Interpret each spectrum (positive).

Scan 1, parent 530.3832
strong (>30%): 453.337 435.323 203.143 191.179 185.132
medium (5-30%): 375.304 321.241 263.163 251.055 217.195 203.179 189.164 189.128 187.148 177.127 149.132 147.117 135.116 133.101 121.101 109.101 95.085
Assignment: Ion C32H52NO5+, likely [M+NH4]+ of C32H48O5; structure open. RT = 496 s.
Peaks: m/z 95.085 C7H11+; m/z 109.101 C8H13+; m/z 121.101 C9H13+; m/z 133.101 C10H13+; m/z 135.116 C10H15+; m/z 147.117 C11H15+; m/z 149.132 C11H17+; m/z 177.127 C12H17O+; m/z 185.132 C14H17+; m/z 187.148 C14H19+; m/z 189.128 C13H17O+; m/z 189.164 C14H21+; m/z 191.179 C14H23+; m/z 203.143 C14H19O+; m/z 203.179 C15H23+; m/z 217.195 C16H25+; m/z 263.163 C16H23O3+; m/z 453.337 C30H45O3+ loss of C2H7NO2

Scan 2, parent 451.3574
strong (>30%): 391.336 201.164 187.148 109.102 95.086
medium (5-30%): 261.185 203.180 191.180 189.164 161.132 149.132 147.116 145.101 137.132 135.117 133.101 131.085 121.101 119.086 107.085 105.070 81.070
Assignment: Ion formula C31H47O2+; adduct and structure open. Likely class: Prenol lipids. RT = 507 s.
Peaks: m/z 81.070 C6H9+; m/z 95.086 C7H11+; m/z 105.070 C8H9+; m/z 107.085 C8H11+; m/z 109.102 C8H13+; m/z 119.086 C9H11+; m/z 121.101 C9H13+; m/z 131.085 C10H11+; m/z 133.101 C10H13+; m/z 135.117 C10H15+; m/z 137.132 C10H17+; m/z 145.101 C11H13+; m/z 147.116 C11H15+; m/z 149.132 C11H17+; m/z 161.132 C12H17+; m/z 187.148 C14H19+; m/z 189.164 C14H21+; m/z 191.180 C14H23+; m/z 201.164 C15H21+; m/z 203.180 C15H23+; m/z 261.185 C17H25O2+ loss of C14H22; m/z 391.336 C29H43+ loss of C2H4O2

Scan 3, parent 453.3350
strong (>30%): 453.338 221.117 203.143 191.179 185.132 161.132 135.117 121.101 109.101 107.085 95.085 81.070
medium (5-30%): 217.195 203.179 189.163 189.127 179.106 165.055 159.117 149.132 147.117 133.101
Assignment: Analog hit: Trametenolic acid | CC(C)=CCCC(C(=O)O)C1CCC2(C)C3=C(CCC12C)C1(C)CCC(O)C(C)(C)C1CC3 | [M+H-H2O]+ | delta +13.9793 | +O -H2. That gives C30H45O3+. Treat the relationship as a lead only. Possibly an in-source product of scan 1. RT = 494 s.
Peaks: m/z 81.070 C6H9+; m/z 95.085 C7H11+; m/z 107.085 C8H11+; m/z 109.101 C8H13+; m/z 121.101 C9H13+; m/z 133.101 C10H13+; m/z 135.117 C10H15+; m/z 147.117 C11H15+; m/z 149.132 C11H17+; m/z 159.117 C12H15+; m/z 161.132 C12H17+; m/z 185.132 C14H17+; m/z 189.127 C13H17O+; m/z 189.163 C14H21+; m/z 191.179 C14H23+; m/z 203.143 C14H19O+; m/z 203.179 C15H23+; m/z 453.338 C30H45O3+ precursor

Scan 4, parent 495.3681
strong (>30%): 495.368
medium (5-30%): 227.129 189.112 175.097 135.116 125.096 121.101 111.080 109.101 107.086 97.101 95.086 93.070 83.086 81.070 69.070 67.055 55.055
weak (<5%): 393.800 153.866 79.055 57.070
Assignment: Formula only (level 4): C29H50O6, [M+H]+. RT = 501 s.
Peaks: m/z 55.055 C4H7+; m/z 57.070 C4H9+; m/z 67.055 C5H7+; m/z 69.070 C5H9+; m/z 79.055 C6H7+; m/z 81.070 C6H9+; m/z 83.086 C6H11+; m/z 93.070 C7H9+; m/z 95.086 C7H11+; m/z 97.101 C7H13+; m/z 107.086 C8H11+; m/z 109.101 C8H13+; m/z 111.080 C7H11O+; m/z 121.101 C9H13+; m/z 125.096 C8H13O+; m/z 135.116 C10H15+; m/z 175.097 C8H15O4+; m/z 189.112 C9H17O4+; m/z 227.129 C12H19O4+; m/z 495.368 C29H51O6+ precursor

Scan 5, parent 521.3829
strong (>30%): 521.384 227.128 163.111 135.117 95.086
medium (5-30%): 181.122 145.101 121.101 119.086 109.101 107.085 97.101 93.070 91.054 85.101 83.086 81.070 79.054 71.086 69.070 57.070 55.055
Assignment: Ion formula probably C31H53O6+. RT = 528 s.
Peaks: m/z 55.055 C4H7+; m/z 57.070 C4H9+; m/z 69.070 C5H9+; m/z 71.086 C5H11+; m/z 79.054 C6H7+; m/z 81.070 C6H9+; m/z 83.086 C6H11+; m/z 85.101 C6H13+; m/z 91.054 C7H7+; m/z 93.070 C7H9+; m/z 95.086 C7H11+; m/z 97.101 C7H13+; m/z 107.085 C8H11+; m/z 109.101 C8H13+; m/z 119.086 C9H11+; m/z 121.101 C9H13+; m/z 135.117 C10H15+; m/z 145.101 C11H13+; m/z 163.111 C11H15O+; m/z 181.122 C11H17O2+; m/z 227.128 C12H19O4+; m/z 521.384 C31H53O6+ precursor

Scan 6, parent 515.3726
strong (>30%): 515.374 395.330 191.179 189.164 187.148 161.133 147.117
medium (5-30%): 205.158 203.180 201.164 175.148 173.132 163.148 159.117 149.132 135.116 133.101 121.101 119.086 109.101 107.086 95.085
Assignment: Ion formula C32H51O5+; adduct and structure open. RT = 515 s.
Peaks: m/z 95.085 C7H11+; m/z 107.086 C8H11+; m/z 109.101 C8H13+; m/z 119.086 C9H11+; m/z 121.101 C9H13+; m/z 133.101 C10H13+; m/z 135.116 C10H15+; m/z 147.117 C11H15+; m/z 149.132 C11H17+; m/z 159.117 C12H15+; m/z 161.133 C12H17+; m/z 163.148 C12H19+; m/z 173.132 C13H17+; m/z 175.148 C13H19+; m/z 187.148 C14H19+; m/z 189.164 C14H21+; m/z 191.179 C14H23+; m/z 201.164 C15H21+; m/z 203.180 C15H23+; m/z 205.158 C14H21O+; m/z 395.330 C28H43O+ loss of C4H8O4; m/z 515.374 C32H51O5+ precursor

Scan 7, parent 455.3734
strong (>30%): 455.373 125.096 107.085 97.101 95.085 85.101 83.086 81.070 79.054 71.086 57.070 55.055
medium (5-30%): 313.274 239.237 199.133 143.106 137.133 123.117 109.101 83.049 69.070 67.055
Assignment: Ion formula probably C27H51O5+. RT = 513 s.
Peaks: m/z 55.055 C4H7+; m/z 57.070 C4H9+; m/z 67.055 C5H7+; m/z 69.070 C5H9+; m/z 71.086 C5H11+; m/z 79.054 C6H7+; m/z 81.070 C6H9+; m/z 83.049 C5H7O+; m/z 83.086 C6H11+; m/z 85.101 C6H13+; m/z 95.085 C7H11+; m/z 97.101 C7H13+; m/z 107.085 C8H11+; m/z 109.101 C8H13+; m/z 123.117 C9H15+; m/z 125.096 C8H13O+; m/z 137.133 C10H17+; m/z 143.106 C8H15O2+; m/z 199.133 C11H19O3+; m/z 239.237 C16H31O+; m/z 313.274 C19H37O3+ loss of C8H14O2; m/z 455.373 C27H51O5+ precursor

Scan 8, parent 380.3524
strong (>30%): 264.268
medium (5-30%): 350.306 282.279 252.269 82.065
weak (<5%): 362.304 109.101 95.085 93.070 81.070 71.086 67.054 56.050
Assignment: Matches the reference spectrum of C6-ceramide. Formula C24H47NO3, ion [M+H-H2O]+, structure CCCCCCCCCCCCCC=CC(O)C(CO)N=C(O)CCCCC. Chain, branch and double-bond positions are not determined. RT = 478 s.
Peaks: m/z 56.050 C3H6N+; m/z 67.054 C5H7+; m/z 71.086 C5H11+; m/z 81.070 C6H9+; m/z 82.065 C5H8N+; m/z 93.070 C7H9+; m/z 109.101 C8H13+; m/z 252.269 C17H34N+ loss of C7H12O2; m/z 264.268 C18H34N+ loss of C6H12O2; m/z 282.279 C18H36NO+ loss of C6H10O

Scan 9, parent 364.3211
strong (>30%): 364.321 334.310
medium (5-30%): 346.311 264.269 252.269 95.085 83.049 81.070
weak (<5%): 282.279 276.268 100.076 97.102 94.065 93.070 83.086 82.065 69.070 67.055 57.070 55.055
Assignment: Ion formula C23H42NO2+; adduct and structure open. RT = 517 s.
Peaks: m/z 67.055 C5H7+; m/z 81.070 C6H9+; m/z 83.049 C5H7O+; m/z 95.085 C7H11+; m/z 252.269 C17H34N+ loss of C6H8O2; m/z 264.269 C18H34N+ loss of C5H8O2; m/z 334.310 C22H40NO+ loss of CH2O; m/z 346.311 C23H40NO+ loss of H2O; m/z 364.321 C23H42NO2+ precursor

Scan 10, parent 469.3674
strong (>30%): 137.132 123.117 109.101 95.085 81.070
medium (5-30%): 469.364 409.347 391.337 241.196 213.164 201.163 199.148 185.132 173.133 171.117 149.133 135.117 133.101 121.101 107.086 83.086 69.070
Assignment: Ion formula C31H49O3+; adduct and structure open. RT = 506 s.
Peaks: m/z 69.070 C5H9+; m/z 81.070 C6H9+; m/z 83.086 C6H11+; m/z 95.085 C7H11+; m/z 107.086 C8H11+; m/z 109.101 C8H13+; m/z 121.101 C9H13+; m/z 123.117 C9H15+; m/z 133.101 C10H13+; m/z 135.117 C10H15+; m/z 137.132 C10H17+; m/z 149.133 C11H17+; m/z 171.117 C13H15+; m/z 173.133 C13H17+; m/z 185.132 C14H17+; m/z 199.148 C15H19+; m/z 201.163 C15H21+; m/z 213.164 C16H21+; m/z 241.196 C18H25+; m/z 391.337 C29H43+ loss of C2H6O3; m/z 409.347 C29H45O+ loss of C2H4O2; m/z 469.364 C31H49O3+ precursor

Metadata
Source given for the study: environmental samples
MS platform: Q Exactive
Run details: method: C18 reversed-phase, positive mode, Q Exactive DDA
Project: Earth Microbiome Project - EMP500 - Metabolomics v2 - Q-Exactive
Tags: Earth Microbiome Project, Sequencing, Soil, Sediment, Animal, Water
